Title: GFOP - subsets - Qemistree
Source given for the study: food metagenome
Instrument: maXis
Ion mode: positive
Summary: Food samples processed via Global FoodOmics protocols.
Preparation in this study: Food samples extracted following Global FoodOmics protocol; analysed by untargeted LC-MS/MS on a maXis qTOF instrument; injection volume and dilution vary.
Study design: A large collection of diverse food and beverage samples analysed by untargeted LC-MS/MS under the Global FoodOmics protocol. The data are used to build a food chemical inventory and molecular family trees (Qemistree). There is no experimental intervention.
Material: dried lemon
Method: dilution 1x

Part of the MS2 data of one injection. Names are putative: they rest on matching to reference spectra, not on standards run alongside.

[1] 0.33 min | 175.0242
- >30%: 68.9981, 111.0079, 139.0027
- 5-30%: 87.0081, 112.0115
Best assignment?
Ion formula C6H7O6+; adduct and structure open. (p = 1.00).
Peak assignments: 111.0079: C5H3O3+ (CH2O2 + H2O lost); 87.0081: C3H3O3+ (C3H4O3 lost); 68.9981: C3HO2+ (C3H6O4 lost)

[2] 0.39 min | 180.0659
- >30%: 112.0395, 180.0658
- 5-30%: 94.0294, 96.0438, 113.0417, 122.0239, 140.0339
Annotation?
C9H10NO3+; most likely C9H9NO3 as [M+H]+. No structure assigned. (p = 0.80).
Peak assignments: 180.0658: C9H10NO3+ precursor; 140.0339: C6H6NO3+ (C3H4 lost); 122.0239: C6H4NO2+ (C3H6O lost); 112.0395: C5H6NO2+ (C4H4O lost); 96.0438: C5H6NO+ (C4H4O2 lost); 94.0294: C5H4NO+ (C4H6O2 lost)

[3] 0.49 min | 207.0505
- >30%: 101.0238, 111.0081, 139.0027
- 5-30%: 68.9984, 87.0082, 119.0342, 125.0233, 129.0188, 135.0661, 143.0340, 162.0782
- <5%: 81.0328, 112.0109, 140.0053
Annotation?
C7H11O7+; most likely C7H10O7 as [M+H]+. No structure assigned. Class: Carboxylic acids and derivatives. (p = 0.99).
Chance of each structure for C7H10O7 [M+H]+: 2-hydroxy-2-(2-methoxy-2-oxoethyl)butanedioic acid, COC(=O)CC(O)(CC(=O)O)C(=O)O, p=37%; 3-Hydroxy-3-(methoxycarbonyl)pentanedioic acid, COC(=O)C(O)(CC(=O)O)CC(=O)O, p=6%; something else, p=57%
Peak assignments: 143.0340: C6H7O4+ (CH2O2 + H2O lost); 135.0661: C5H11O4+ (C2O3 lost); 129.0188: C5H5O4+ (C2H6O3 lost); 125.0233: C6H5O3+ (CH6O4 lost); 119.0342: C4H7O4+ (C3H4O3 lost); 111.0081: C5H3O3+ (C2H8O4 lost); 101.0238: C4H5O3+ (C3H6O4 lost); 87.0082: C3H3O3+ (C4H8O4 lost); 81.0328: C5H5O+ (C2H6O6 lost)

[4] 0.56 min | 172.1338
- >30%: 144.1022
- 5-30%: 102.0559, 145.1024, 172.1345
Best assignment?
Ion formula C9H18NO2+; adduct and structure open. (p = 0.99).
Chance of each structure for C9H18NO2 [M]+: ethyl 1,1-dimethylpyrrolidin-1-ium-2-carboxylate, CCOC(=O)C1CCC[N+]1(C)C, p=20%; ethyl 2-(1-methylpyrrolidin-1-ium-1-yl)acetate, CCOC(=O)C[N+]1(C)CCCC1, p=7%; something else, p=73%
Peak assignments: 172.1345: C9H18NO2+ precursor; 144.1022: C7H14NO2+ (C2H4 lost); 102.0559: C4H8NO2+ (C5H10 lost)

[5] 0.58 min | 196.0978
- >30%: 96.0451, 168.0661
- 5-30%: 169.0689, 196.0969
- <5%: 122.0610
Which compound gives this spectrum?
Ion formula C10H14NO3+; adduct and structure open. (p = 0.99).
Chance of each structure: ethyl 2-(3-hydroxypyridin-1-ium-1-yl)propanoate, CCOC(=O)C(C)[n+]1cccc(O)c1 as [M]+, p=30%; CCOC(=O)C(C)n1ccc(=O)cc1 as [M+H]+ (in silico), p=7%; something else, p=63%
Peak assignments: 196.0969: C10H14NO3+ precursor; 168.0661: C8H10NO3+ (C2H4 lost); 122.0610: C7H8NO+ (C3H6O2 lost); 96.0451: C5H6NO+ (C5H8O2 lost)

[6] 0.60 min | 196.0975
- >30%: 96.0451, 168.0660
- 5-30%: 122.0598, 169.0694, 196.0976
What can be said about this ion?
Ion formula C10H14NO3+; adduct and structure open. (p = 0.99).
Chance of each structure: ethyl 2-(3-hydroxypyridin-1-ium-1-yl)propanoate, CCOC(=O)C(C)[n+]1cccc(O)c1 as [M]+, p=30%; CCOC(=O)C(C)n1ccc(=O)cc1 as [M+H]+ (in silico), p=7%; something else, p=63%
Peak assignments: 196.0976: C10H14NO3+ precursor; 168.0660: C8H10NO3+ (C2H4 lost); 122.0598: C7H8NO+ (C3H6O2 lost); 96.0451: C5H6NO+ (C5H8O2 lost)

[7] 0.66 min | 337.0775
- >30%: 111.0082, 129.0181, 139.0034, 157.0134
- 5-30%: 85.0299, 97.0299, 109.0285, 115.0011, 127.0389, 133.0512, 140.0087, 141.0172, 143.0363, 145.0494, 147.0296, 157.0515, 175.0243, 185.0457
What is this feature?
Ion formula C12H17O11+; adduct and structure open. (p = 0.99).
Peak assignments: 185.0457: C8H9O5+ (C4H8O6 lost); 175.0243: C6H7O6+ (C6H10O5 lost); 157.0134: C6H5O5+ (C6H12O6 lost); 147.0296: C5H7O5+ (C7H10O6 lost); 145.0494: C6H9O4+ (C6H8O7 lost); 129.0181: C5H5O4+; 127.0389: C6H7O3+; 111.0082: C5H3O3+; 109.0285: C6H5O2+

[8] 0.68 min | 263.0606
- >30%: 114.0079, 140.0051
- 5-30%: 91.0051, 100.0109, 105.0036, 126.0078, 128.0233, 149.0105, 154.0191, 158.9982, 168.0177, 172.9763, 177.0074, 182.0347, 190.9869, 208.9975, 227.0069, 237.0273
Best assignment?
No confident match or formula.

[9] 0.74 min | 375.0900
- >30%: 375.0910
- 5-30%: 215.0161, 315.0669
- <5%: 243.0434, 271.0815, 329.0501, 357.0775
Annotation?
Unknown.

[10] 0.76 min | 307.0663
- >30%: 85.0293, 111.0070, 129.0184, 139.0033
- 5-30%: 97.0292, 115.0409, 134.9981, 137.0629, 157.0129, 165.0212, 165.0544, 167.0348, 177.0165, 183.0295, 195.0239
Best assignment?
Ion formula C11H15O10+; adduct and structure open. (p = 0.96).
Peak assignments: 183.0295: C8H7O5+ (C3H8O5 lost); 167.0348: C8H7O4+ (C3H8O6 lost); 165.0544: C9H9O3+ (C2H6O7 lost); 157.0129: C6H5O5+ (C5H10O5 lost); 129.0184: C5H5O4+ (C6H10O6 lost); 97.0292: C5H5O2+; 85.0293: C4H5O2+

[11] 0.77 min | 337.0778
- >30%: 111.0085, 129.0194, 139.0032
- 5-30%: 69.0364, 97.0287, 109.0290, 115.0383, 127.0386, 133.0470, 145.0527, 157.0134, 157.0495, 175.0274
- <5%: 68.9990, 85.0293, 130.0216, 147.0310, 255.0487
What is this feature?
Ion formula C12H17O11+; adduct and structure open. (p = 0.99).
Peak assignments: 157.0495: C7H9O4+ (C5H8O7 lost); 157.0134: C6H5O5+ (C6H12O6 lost); 129.0194: C5H5O4+; 127.0386: C6H7O3+; 115.0383: C5H7O3+; 111.0085: C5H3O3+; 109.0290: C6H5O2+; 97.0287: C5H5O2+; 85.0293: C4H5O2+

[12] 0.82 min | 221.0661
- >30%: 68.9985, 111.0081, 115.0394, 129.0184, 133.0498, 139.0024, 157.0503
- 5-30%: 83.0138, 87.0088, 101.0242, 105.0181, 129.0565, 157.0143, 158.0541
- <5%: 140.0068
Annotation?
C8H13O7+; most likely C8H12O7 as [M+H]+. No structure assigned. (p = 1.00).
Chance of each structure for C8H12O7 [M+H]+: 2-(2-ethoxy-2-oxoethyl)-2-hydroxybutanedioic acid, CCOC(=O)CC(O)(CC(=O)O)C(=O)O, p=12%; something else, p=88%
Peak assignments: 157.0503: C7H9O4+ (CH2O2 + H2O lost); 157.0143: C6H5O5+ (C2H8O2 lost); 133.0498: C5H9O4+ (C3H4O3 lost); 129.0184: C5H5O4+ (C3H8O3 lost); 115.0394: C5H7O3+ (C3H6O4 lost); 111.0081: C5H3O3+ (C3H10O4 lost); 105.0181: C3H5O4+ (C5H8O3 lost); 101.0242: C4H5O3+ (C4H8O4 lost); 87.0088: C3H3O3+ (C5H10O4 lost); 83.0138: C4H3O2+ (C4H10O5 lost)

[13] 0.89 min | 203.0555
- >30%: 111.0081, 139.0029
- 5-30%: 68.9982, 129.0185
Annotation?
C8H11O6+; most likely C8H10O6 as [M+H]+. No structure assigned. (p = 0.90).
Chance of each structure for C8H10O6 [M+H]+: Ethyl aconitate, CCOC(=O)C=C(CC(=O)O)C(=O)O, p=30%; 3-ethoxycarbonylpent-2-enedioic acid, CCOC(=O)C(=CC(=O)O)CC(=O)O, p=22%; 2-(3-ethoxy-3-oxopropylidene)propanedioic acid, CCOC(=O)CC=C(C(=O)O)C(=O)O, p=5%; something else, p=43%
Peak assignments: 129.0185: C5H5O4+ (C3H6O2 lost); 111.0081: C5H3O3+ (C3H8O3 lost); 68.9982: C3HO2+ (C5H10O4 lost)

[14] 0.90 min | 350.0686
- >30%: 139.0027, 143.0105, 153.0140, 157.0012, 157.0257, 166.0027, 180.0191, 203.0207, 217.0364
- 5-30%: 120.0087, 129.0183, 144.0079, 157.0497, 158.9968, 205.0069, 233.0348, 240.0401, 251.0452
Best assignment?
No annotation.

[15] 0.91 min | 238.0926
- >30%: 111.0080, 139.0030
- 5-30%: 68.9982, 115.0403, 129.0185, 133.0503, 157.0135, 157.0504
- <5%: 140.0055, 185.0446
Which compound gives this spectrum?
C8H16NO7+; most likely C8H12O7 as [M+NH4]+. No structure assigned. Class: Carboxylic acids and derivatives. (p = 1.00).
Chance of each structure for C8H12O7 [M+NH4]+: 2-(2-ethoxy-2-oxoethyl)-2-hydroxybutanedioic acid, CCOC(=O)CC(O)(CC(=O)O)C(=O)O, p=24%; 3-ethoxycarbonyl-3-hydroxypentanedioic acid, CCOC(=O)C(O)(CC(=O)O)CC(=O)O, p=6%; something else, p=70%
Peak assignments: 185.0446: C8H9O5+ (2 H2O + NH3 lost); 157.0504: C7H9O4+ (CH7NO3 lost); 157.0135: C6H5O5+ (C2H11NO2 lost); 133.0503: C5H9O4+ (C3H7NO3 lost); 129.0185: C5H5O4+ (C3H11NO3 lost); 115.0403: C5H7O3+ (C3H9NO4 lost); 111.0080: C5H3O3+ (C3H13NO4 lost); 68.9982: C3HO2+ (C5H15NO5 lost)

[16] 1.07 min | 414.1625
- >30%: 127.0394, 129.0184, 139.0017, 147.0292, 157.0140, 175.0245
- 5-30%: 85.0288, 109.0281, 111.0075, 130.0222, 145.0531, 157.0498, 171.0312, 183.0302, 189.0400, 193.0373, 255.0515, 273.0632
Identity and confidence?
C15H28NO12+; most likely C15H24O12 as [M+NH4]+. No structure assigned. (p = 0.98).
Peak assignments: 189.0400: C7H9O6+; 183.0302: C8H7O5+; 175.0245: C6H7O6+; 157.0498: C7H9O4+; 157.0140: C6H5O5+; 147.0292: C5H7O5+; 129.0184: C5H5O4+; 127.0394: C6H7O3+; 111.0075: C5H3O3+; 109.0281: C6H5O2+; 85.0288: C4H5O2+

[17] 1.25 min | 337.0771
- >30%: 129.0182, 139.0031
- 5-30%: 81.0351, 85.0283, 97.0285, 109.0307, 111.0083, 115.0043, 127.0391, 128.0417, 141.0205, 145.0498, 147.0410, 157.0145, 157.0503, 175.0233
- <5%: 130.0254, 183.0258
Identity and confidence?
Ion formula C12H17O11+; adduct and structure open. (p = 0.99).
Peak assignments: 175.0233: C6H7O6+ (C6H10O5 lost); 157.0503: C7H9O4+ (C5H8O7 lost); 157.0145: C6H5O5+ (C6H12O6 lost); 145.0498: C6H9O4+ (C6H8O7 lost); 129.0182: C5H5O4+; 127.0391: C6H7O3+; 111.0083: C5H3O3+; 97.0285: C5H5O2+; 85.0283: C4H5O2+

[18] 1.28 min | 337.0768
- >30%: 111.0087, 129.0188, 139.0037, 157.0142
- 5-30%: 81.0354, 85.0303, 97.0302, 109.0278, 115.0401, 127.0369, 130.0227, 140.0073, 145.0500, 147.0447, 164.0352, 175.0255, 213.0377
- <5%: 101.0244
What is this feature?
Ion formula C12H17O11+; adduct and structure open. (p = 0.99).
Peak assignments: 157.0142: C6H5O5+ (C6H12O6 lost); 147.0447: C9H7O2+ (C3H10O9 lost); 145.0500: C6H9O4+ (C6H8O7 lost); 129.0188: C5H5O4+; 115.0401: C5H7O3+; 111.0087: C5H3O3+; 109.0278: C6H5O2+; 101.0244: C4H5O3+

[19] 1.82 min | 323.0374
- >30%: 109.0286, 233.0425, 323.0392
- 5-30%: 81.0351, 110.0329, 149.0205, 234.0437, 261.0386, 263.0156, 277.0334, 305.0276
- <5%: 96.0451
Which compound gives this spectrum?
C12H12NaO9+; most likely C12H12O9 as [M+Na]+. No structure assigned. (p = 0.92).
Chance of each structure for C12H12O9 [M+Na]+: Mumefural, O=Cc1ccc(COC(=O)CC(O)(CC(=O)O)C(=O)O)o1, p=43%; O=Cc1ccc(COC(=O)C(O)(CC(=O)O)CC(=O)O)o1, p=5%; something else, p=52%
Peak assignments: 323.0392: C12H12NaO9+ precursor; 305.0276: C12H10NaO8+ (H2O lost); 277.0334: C11H10NaO7+ (CH2O2 lost); 263.0156: C10H8NaO7+ (C2H4O2 lost); 261.0386: C11H10NaO6+ (CH2O3 lost); 233.0425: C10H10NaO5+ (C2H2O4 lost); 149.0205: C6H6NaO3+ (C6H6O6 lost); 109.0286: C6H5O2+

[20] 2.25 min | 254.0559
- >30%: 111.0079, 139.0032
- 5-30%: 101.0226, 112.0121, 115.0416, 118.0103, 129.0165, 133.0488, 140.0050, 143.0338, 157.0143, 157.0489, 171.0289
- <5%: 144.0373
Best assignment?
No confident match or formula.

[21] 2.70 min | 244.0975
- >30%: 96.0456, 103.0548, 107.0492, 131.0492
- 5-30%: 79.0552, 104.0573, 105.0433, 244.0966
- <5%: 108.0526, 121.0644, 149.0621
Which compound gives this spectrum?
Ion formula C14H14NO3+; adduct and structure open. (p = 0.94).
Chance of each structure for C14H14NO3 [M]+: 2-(3-hydroxypyridin-1-ium-1-yl)-3-phenylpropanoate, O=C(O)C(Cc1ccccc1)[n+]1cccc(O)c1, p=30%; something else, p=70%
Peak assignments: 244.0966: C14H14NO3+ precursor; 131.0492: C9H7O+ (C5H7NO2 lost); 121.0644: C8H9O+ (C6H5NO2 lost); 107.0492: C7H7O+ (C7H7NO2 lost); 103.0548: C8H7+ (C6H7NO3 lost); 96.0456: C5H6NO+ (C9H8O2 lost); 79.0552: C6H7+ (C8H7NO3 lost)

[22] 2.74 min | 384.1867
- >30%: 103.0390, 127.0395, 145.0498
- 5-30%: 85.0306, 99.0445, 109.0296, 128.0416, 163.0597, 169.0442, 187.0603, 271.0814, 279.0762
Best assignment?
C15H30NO10+; most likely C15H26O10 as [M+NH4]+. No structure assigned. (p = 0.99).
Chance of each structure for C15H26O10 [M+NH4]+: CC(C)OC1OC(COC(=O)CC(C)(O)CC(=O)O)C(O)C(O)C1O, p=22%; CC(C)OC1OC(CO)C(OC(=O)CC(C)(O)CC(=O)O)C(O)C1O, p=13%; something else, p=65%
Peak assignments: 271.0814: C12H15O7+ (C3H15NO3 lost); 187.0603: C8H11O5+ (C7H19NO5 lost); 163.0597: C6H11O5+; 145.0498: C6H9O4+; 127.0395: C6H7O3+; 109.0296: C6H5O2+; 103.0390: C4H7O3+; 99.0445: C5H7O2+

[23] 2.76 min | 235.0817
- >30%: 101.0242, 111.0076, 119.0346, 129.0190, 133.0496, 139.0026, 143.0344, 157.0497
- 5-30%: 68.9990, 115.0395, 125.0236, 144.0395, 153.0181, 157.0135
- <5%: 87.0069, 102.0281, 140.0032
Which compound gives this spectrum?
C9H15O7+; most likely C9H14O7 as [M+H]+. No structure assigned. (p = 1.00).
Chance of each structure for C9H14O7 [M+H]+: Trimethyl citrate, COC(=O)CC(O)(CC(=O)OC)C(=O)OC, p=8%; 3-ethoxycarbonyl-3-hydroxy-5-methoxy-5-oxopentanoic acid, CCOC(=O)C(O)(CC(=O)O)CC(=O)OC, p=6%; something else, p=86%
Peak assignments: 157.0497: C7H9O4+ (C2H6O3 lost); 157.0135: C6H5O5+ (C3H10O2 lost); 153.0181: C7H5O4+ (C2H10O3 lost); 143.0344: C6H7O4+ (C3H8O3 lost); 133.0496: C5H9O4+ (C4H6O3 lost); 129.0190: C5H5O4+ (C4H10O3 lost); 125.0236: C6H5O3+ (C3H10O4 lost); 119.0346: C4H7O4+ (C5H8O3 lost); 115.0395: C5H7O3+ (C4H8O4 lost); 111.0076: C5H3O3+ (C4H12O4 lost); 101.0242: C4H5O3+ (C5H10O4 lost)

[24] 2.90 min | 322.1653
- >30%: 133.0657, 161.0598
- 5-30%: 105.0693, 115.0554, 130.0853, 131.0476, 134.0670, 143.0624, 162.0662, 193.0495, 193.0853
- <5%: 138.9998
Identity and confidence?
No confident match or formula.

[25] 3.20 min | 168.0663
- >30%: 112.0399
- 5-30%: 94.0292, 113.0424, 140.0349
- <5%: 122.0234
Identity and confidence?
C8H10NO3+; most likely C8H9NO3 as [M+H]+. No structure assigned. (p = 0.99).
Chance of each structure for C8H9NO3 [M+H]+: ethyl 5-hydroxypyridine-2-carboxylate, CCOC(=O)c1ccc(O)cn1, p=11%; something else, p=89%
Peak assignments: 140.0349: C6H6NO3+ (C2H4 lost); 122.0234: C6H4NO2+ (C2H6O lost); 112.0399: C5H6NO2+ (C3H4O lost); 94.0292: C5H4NO+ (C3H6O2 lost)

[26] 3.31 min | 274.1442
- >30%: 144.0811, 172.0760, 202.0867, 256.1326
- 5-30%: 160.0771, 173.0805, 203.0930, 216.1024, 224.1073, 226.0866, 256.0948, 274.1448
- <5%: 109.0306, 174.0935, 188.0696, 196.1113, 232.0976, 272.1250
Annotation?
C16H20NO3+; most likely C16H19NO3 as [M+H]+. No structure assigned. Class: Quinolines and derivatives. (p = 0.92).
Chance of each structure: COc1c(CC2OC2(C)C)c(=O)n(C)c2ccccc12 as [M+H]+, p=14%; Edulinine, COc1c(CC(O)C(C)(C)O)c(=O)n(C)c2ccccc12 as [M+H-H2O]+, p=11%; Orijanone, COc1c(CC(=O)C(C)C)c(=O)n(C)c2ccccc12 as [M+H]+, p=11%; COc1c2c(nc3c(C)cccc13)OC(C(C)(C)O)C2 as [M+H]+ (in silico), p=6%; something else, p=58%
Peak assignments: 274.1448: C16H20NO3+ precursor; 256.1326: C16H18NO2+ (H2O lost); 232.0976: C13H14NO3+ (C3H6 lost); 226.0866: C14H12NO2+ (C2H8O lost); 224.1073: C15H14NO+ (CH6O2 lost); 216.1024: C13H14NO2+ (C3H6O lost); 202.0867: C12H12NO2+ (C4H8O lost); 172.0760: C11H10NO+ (C5H10O2 lost); 160.0771: C10H10NO+ (C6H10O2 lost); 144.0811: C10H10N+ (C6H10O3 lost)

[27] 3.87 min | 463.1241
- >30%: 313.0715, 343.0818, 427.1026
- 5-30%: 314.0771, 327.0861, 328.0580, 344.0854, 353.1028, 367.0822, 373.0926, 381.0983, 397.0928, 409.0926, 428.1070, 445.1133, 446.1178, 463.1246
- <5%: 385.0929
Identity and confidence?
Tentative: Scoparin (C22H22O11, [M+H]+), COc1cc(-c2cc(=O)c3c(O)cc(O)c(C4OC(CO)C(O)C(O)C4O)c3o2)ccc1O, or a close isomer. The isomer Isoscoparin (COc1cc(-c2cc(=O)c3c(O)c(C4OC(CO)C(O)C(O)C4O)c(O)cc3o2)ccc1O) fits about as well.
Peak assignments: 463.1246: C22H23O11+ precursor; 445.1133: C22H21O10+ (H2O lost); 427.1026: C22H19O9+ (2 H2O lost); 409.0926: C22H17O8+ (3 H2O lost); 397.0928: C21H17O8+ (CH6O3 lost); 385.0929: C20H17O8+ (C2H6O3 lost); 381.0983: C21H17O7+ (CH6O4 lost); 373.0926: C19H17O8+ (C3H6O3 lost); 367.0822: C20H15O7+ (C2H8O4 lost); 353.1028: C20H17O6+ (C2H6O5 lost); 343.0818: C18H15O7+ (C4H8O4 lost); 313.0715: C17H13O6+ (C5H10O5 lost)

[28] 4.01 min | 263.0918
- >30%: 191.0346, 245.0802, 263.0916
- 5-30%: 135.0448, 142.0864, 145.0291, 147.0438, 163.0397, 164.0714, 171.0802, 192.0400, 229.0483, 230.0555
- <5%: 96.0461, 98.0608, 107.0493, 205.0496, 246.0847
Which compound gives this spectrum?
No annotation.

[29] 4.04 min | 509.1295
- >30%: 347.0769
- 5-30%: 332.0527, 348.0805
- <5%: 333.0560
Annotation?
C23H25O13+; most likely C23H24O13 as [M+H]+. No structure assigned. (p = 0.98).
Peak assignments: 347.0769: C17H15O8+ (C6H10O5 lost); 332.0527: C16H12O8+•
